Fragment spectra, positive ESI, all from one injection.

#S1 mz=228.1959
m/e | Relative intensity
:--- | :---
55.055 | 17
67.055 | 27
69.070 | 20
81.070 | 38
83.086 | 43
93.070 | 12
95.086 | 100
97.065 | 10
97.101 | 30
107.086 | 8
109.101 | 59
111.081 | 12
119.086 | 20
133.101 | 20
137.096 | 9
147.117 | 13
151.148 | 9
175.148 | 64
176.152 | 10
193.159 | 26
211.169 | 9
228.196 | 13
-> The ion is C13H26NO2+. Class: Fatty Acyls. Confidence 1.00. RT 4.1 min.
Annotated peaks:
- 55.055 C4H7+
- 67.055 C5H7+
- 69.070 C5H9+
- 81.070 C6H9+
- 83.086 C6H11+
- 93.070 C7H9+
- 95.086 C7H11+
- 97.065 C6H9O+
- 97.101 C7H13+
- 107.086 C8H11+
- 109.101 C8H13+
- 111.081 C7H11O+
- 119.086 C9H11+
- 133.101 C10H13+
- 147.117 C11H15+
- 151.148 C11H19+
- 175.148 C13H19+
- 193.159 C13H21O+
- 211.169 C13H23O2+
- 228.196 C13H26NO2+ (precursor)

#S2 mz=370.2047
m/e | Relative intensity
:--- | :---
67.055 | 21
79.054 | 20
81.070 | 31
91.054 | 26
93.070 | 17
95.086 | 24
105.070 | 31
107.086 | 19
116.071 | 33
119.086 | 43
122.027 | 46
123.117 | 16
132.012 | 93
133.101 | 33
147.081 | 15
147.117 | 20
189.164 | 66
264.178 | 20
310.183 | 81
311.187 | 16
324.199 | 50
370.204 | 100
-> Best ion formula, uncertain: C19H32NO4S+. Confidence 0.61. RT 4.2 min.
Annotated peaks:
- 67.055 C5H7+
- 79.054 C6H7+
- 81.070 C6H9+
- 91.054 C7H7+
- 93.070 C7H9+
- 95.086 C7H11+
- 105.070 C8H9+
- 107.086 C8H11+
- 116.071 C5H10NO2+
- 119.086 C9H11+
- 122.027 C3H8NO2S+
- 123.117 C9H15+
- 132.012 C4H6NO2S+
- 133.101 C10H13+
- 147.081 C10H11O+
- 147.117 C11H15+
- 189.164 C14H21+
- 264.178 C16H26NS+
- 310.183 C17H28NO2S+
- 324.199 C18H30NO2S+
- 370.204 C19H32NO4S+ (precursor)

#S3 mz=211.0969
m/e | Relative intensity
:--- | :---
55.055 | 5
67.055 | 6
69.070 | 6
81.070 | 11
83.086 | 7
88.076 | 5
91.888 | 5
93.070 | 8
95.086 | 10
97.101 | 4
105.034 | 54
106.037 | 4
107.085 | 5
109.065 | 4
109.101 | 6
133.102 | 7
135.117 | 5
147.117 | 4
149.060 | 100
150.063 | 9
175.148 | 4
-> Likely formula C11H14O4 ([M+H]+, ion C11H15O4+). Class: Benzene and substituted derivatives. Confidence 1.00. RT 4.2 min.
Annotated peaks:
- 55.055 C4H7+
- 67.055 C5H7+
- 69.070 C5H9+
- 81.070 C6H9+
- 83.086 C6H11+
- 93.070 C7H9+
- 95.086 C7H11+
- 97.101 C7H13+
- 105.034 C7H5O+
- 107.085 C8H11+
- 109.065 C7H9O+
- 109.101 C8H13+
- 133.102 C10H13+
- 149.060 C9H9O2+
Chance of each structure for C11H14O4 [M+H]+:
- 0.45 2-(2-Hydroxyethoxy)ethyl benzoate, O=C(OCCOCCO)c1ccccc1
- 0.55 other

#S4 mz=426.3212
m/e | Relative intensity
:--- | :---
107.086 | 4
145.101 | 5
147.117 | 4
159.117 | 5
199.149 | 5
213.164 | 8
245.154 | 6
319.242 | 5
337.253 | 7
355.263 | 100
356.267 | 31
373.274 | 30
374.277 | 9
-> Putatively cholic acid (C24H40O5, [M+NH4]+): CC(CCC(=O)O)C1CCC2C3C(O)CC4CC(O)CCC4(C)C3CC(O)C12C. (Lipids and lipid-like molecules / Steroids and steroid derivatives). RT 4.3 min.
Annotated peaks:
- 107.086 C8H11+
- 145.101 C11H13+
- 147.117 C11H15+
- 159.117 C12H15+
- 199.149 C15H19+
- 213.164 C16H21+
- 337.253 C24H33O+
- 355.263 C24H35O2+
- 373.274 C24H37O3+

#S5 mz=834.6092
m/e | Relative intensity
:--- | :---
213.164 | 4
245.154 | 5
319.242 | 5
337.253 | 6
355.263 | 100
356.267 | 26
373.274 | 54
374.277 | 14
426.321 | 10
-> The ion is C48H84NO10+. Confidence 0.95. RT 4.3 min.
Annotated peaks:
- 213.164 C16H21+
- 245.154 C16H21O2+
- 319.242 C24H31+
- 337.253 C24H33O+
- 355.263 C24H35O2+
- 373.274 C24H37O3+
- 426.321 C24H44NO5+
